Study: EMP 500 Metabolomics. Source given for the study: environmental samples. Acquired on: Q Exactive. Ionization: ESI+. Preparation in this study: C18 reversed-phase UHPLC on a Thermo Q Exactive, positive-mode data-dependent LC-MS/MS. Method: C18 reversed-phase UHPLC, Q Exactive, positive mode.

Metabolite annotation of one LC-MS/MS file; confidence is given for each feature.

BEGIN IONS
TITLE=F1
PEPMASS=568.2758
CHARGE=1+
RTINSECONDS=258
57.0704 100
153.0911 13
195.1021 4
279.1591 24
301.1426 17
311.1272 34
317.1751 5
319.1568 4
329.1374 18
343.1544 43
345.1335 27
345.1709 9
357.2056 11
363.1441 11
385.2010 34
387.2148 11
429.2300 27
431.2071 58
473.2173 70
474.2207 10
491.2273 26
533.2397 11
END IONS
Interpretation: Ion C28H42NO11+, likely [M+NH4]+ of C28H38O11; structure open.
Peaks: 57.0704 C4H9+; 153.0911 C9H13O2+; 279.1591 C16H23O4+; 301.1426 C18H21O4+; 311.1272 C19H19O4+; 317.1751 C19H25O4+; 329.1374 C19H21O5+; 343.1544 C20H23O5+; 345.1335 C19H21O6+; 345.1709 C20H25O5+; 357.2056 C22H29O4+; 363.1441 C19H23O7+; 385.2010 C23H29O5+; 429.2300 C25H33O6+; 431.2071 C24H31O7+; 473.2173 C26H33O8+; 491.2273 C26H35O9+; 533.2397 C28H37O10+

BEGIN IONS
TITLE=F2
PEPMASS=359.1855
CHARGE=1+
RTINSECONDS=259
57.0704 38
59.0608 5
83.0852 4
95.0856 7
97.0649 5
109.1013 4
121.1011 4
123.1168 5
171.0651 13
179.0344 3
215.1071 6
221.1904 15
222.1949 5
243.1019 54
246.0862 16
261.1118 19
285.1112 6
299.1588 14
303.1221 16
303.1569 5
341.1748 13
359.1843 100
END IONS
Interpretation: Composition C21H27O5+; not identified further.
Peaks: 57.0704 C4H9+; 83.0852 C6H11+; 95.0856 C7H11+; 97.0649 C6H9O+; 109.1013 C8H13+; 121.1011 C9H13+; 123.1168 C9H15+; 171.0651 C8H11O4+; 179.0344 C9H7O4+; 215.1071 C14H15O2+; 243.1019 C15H15O3+; 261.1118 C15H17O4+; 285.1112 C17H17O4+; 303.1221 C17H19O5+; 341.1748 C21H25O4+; 359.1843 precursor

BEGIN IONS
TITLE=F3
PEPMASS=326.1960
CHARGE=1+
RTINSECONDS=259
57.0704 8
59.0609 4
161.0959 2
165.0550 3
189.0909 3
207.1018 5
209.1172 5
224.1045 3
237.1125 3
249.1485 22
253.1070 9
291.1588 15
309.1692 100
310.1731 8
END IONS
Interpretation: Ion C17H28NO5+, likely [M+NH4]+ of C17H24O5; structure open.
Peaks: 57.0704 C4H9+; 207.1018 C12H15O3+; 209.1172 C12H17O3+; 249.1485 C15H21O3+; 253.1070 C13H17O5+; 291.1588 C17H23O4+; 309.1692 C17H25O5+

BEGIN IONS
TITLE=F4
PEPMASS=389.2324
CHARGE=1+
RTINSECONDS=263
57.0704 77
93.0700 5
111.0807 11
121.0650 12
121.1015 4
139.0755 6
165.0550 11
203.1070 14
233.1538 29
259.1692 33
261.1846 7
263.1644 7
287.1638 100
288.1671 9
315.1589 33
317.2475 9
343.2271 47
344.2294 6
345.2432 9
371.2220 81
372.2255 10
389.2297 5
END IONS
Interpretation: Composition C23H33O5+; not identified further.
Peaks: 57.0704 C4H9+; 93.0700 C7H9+; 111.0807 C7H11O+; 121.0650 C8H9O+; 121.1015 C9H13+; 139.0755 C8H11O2+; 165.0550 C9H9O3+; 203.1070 C13H15O2+; 233.1538 C15H21O2+; 259.1692 C17H23O2+; 261.1846 C17H25O2+; 263.1644 C16H23O3+; 287.1638 C18H23O3+; 315.1589 C19H23O4+; 317.2475 C21H33O2+; 343.2271 C22H31O3+; 345.2432 C22H33O3+; 371.2220 C23H31O4+; 389.2297 precursor

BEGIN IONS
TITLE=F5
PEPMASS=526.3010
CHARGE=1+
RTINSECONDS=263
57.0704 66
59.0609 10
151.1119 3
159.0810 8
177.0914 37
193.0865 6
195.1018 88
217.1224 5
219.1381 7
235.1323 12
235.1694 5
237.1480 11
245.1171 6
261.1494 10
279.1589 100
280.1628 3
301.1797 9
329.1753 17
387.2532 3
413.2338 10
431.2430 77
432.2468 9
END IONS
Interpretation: Ion C27H44NO9+, likely [M+NH4]+ of C27H40O9; structure open.
Peaks: 57.0704 C4H9+; 159.0810 C11H11O+; 177.0914 C11H13O2+; 193.0865 C11H13O3+; 195.1018 C11H15O3+; 217.1224 C14H17O2+; 219.1381 C14H19O2+; 235.1323 C14H19O3+; 235.1694 C15H23O2+; 237.1480 C14H21O3+; 245.1171 C15H17O3+; 261.1494 C16H21O3+; 279.1589 C16H23O4+; 301.1797 C19H25O3+; 413.2338 C25H33O5+; 431.2430 C25H35O6+

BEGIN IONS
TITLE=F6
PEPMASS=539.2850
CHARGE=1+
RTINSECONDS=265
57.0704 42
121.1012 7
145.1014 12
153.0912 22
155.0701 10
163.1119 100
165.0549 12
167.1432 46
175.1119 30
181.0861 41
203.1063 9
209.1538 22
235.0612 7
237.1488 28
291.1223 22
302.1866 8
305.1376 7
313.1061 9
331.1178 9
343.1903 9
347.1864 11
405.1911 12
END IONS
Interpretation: Composition C28H43O10+; not identified further. This ion alone may not settle the call.
Peaks: 57.0704 C4H9+; 121.1012 C9H13+; 145.1014 C11H13+; 153.0912 C9H13O2+; 155.0701 C8H11O3+; 163.1119 C11H15O+; 165.0549 C9H9O3+; 167.1432 C11H19O+; 175.1119 C12H15O+; 181.0861 C10H13O3+; 203.1063 C13H15O2+; 209.1538 C13H21O2+; 235.0612 C12H11O5+; 237.1488 C14H21O3+; 291.1223 C16H19O5+; 305.1376 C17H21O5+; 343.1903 C21H27O4+; 347.1864 C20H27O5+; 405.1911 C22H29O7+

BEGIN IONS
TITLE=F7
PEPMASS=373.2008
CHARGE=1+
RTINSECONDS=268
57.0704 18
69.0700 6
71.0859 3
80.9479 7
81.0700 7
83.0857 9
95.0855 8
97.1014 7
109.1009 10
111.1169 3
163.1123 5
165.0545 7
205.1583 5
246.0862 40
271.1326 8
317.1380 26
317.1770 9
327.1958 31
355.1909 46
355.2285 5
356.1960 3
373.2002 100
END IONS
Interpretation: Composition C22H29O5+; not identified further.
Structure candidates for C22H28O5 [M+H]+, most likely first: 13% Dihydrocostatolide, CCCc1cc(=O)oc2c3c(c4c(c12)OC(C)(C)CC4)OC(C)C(C)C3O; 87% none of these
Peaks: 57.0704 C4H9+; 69.0700 C5H9+; 71.0859 C5H11+; 81.0700 C6H9+; 83.0857 C6H11+; 95.0855 C7H11+; 97.1014 C7H13+; 109.1009 C8H13+; 111.1169 C8H15+; 163.1123 C11H15O+; 165.0545 C9H9O3+; 205.1583 C14H21O+; 271.1326 C17H19O3+; 317.1380 C18H21O5+; 327.1958 C21H27O3+; 355.1909 C22H27O4+; 373.2002 precursor

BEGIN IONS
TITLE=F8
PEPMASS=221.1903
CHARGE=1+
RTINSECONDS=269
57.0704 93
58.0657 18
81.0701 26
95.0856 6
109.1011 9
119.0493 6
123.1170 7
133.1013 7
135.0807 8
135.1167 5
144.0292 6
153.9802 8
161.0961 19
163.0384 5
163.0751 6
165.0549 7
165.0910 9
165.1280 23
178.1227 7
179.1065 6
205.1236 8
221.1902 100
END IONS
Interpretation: Composition C15H25O+; not identified further.
Peaks: 57.0704 C4H9+; 81.0701 C6H9+; 95.0856 C7H11+; 109.1011 C8H13+; 123.1170 C9H15+; 133.1013 C10H13+; 135.0807 C9H11O+; 135.1167 C10H15+; 165.1280 C11H17O+; 221.1902 precursor

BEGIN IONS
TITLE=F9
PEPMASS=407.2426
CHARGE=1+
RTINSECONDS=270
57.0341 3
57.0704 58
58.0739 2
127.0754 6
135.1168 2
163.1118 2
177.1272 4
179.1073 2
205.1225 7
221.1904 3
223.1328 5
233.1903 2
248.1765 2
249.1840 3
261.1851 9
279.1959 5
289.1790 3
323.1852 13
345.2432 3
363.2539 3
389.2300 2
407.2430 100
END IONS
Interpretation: Ion C23H35O6+, likely [M+H]+ of C23H34O6; structure open.
Peaks: 57.0341 C3H5O+; 57.0704 C4H9+; 127.0754 C7H11O2+; 177.1272 C12H17O+; 205.1225 C13H17O2+; 221.1904 C15H25O+; 223.1328 C13H19O3+; 249.1840 C16H25O2+; 261.1851 C17H25O2+; 279.1959 C17H27O3+; 289.1790 C18H25O3+; 323.1852 C18H27O5+; 345.2432 C22H33O3+; 363.2539 C22H35O4+; 407.2430 precursor

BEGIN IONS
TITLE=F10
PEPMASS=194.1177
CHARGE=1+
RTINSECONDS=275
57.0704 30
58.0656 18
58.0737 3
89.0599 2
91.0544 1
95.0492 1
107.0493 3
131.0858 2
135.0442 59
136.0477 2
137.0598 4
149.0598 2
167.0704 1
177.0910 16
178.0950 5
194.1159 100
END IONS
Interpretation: No annotation.

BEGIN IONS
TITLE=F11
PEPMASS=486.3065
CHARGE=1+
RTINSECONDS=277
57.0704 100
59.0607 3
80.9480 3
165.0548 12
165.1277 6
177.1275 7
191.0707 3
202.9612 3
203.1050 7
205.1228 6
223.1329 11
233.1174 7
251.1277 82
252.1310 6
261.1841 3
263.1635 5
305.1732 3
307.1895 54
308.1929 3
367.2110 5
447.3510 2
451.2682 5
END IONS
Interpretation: Ion C25H44NO8+, likely [M+NH4]+ of C25H40O8; structure open.
Peaks: 57.0704 C4H9+; 165.0548 C9H9O3+; 165.1277 C11H17O+; 177.1275 C12H17O+; 205.1228 C13H17O2+; 223.1329 C13H19O3+; 233.1174 C14H17O3+; 251.1277 C14H19O4+; 263.1635 C16H23O3+; 307.1895 C18H27O4+; 367.2110 C20H31O6+; 451.2682 C25H39O7+

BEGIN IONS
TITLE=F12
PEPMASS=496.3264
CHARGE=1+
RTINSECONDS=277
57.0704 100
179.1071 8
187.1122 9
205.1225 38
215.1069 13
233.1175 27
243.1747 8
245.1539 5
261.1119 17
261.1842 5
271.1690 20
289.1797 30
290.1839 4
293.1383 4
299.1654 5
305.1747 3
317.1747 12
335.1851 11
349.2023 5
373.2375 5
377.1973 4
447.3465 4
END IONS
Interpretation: Ion C27H46NO7+, likely [M+NH4]+ of C27H42O7; structure open.
Peaks: 57.0704 C4H9+; 179.1071 C11H15O2+; 187.1122 C13H15O+; 205.1225 C13H17O2+; 215.1069 C14H15O2+; 233.1175 C14H17O3+; 243.1747 C17H23O+; 245.1539 C16H21O2+; 261.1119 C15H17O4+; 261.1842 C17H25O2+; 271.1690 C18H23O2+; 289.1797 C18H25O3+; 335.1851 C19H27O5+; 349.2023 C20H29O5+
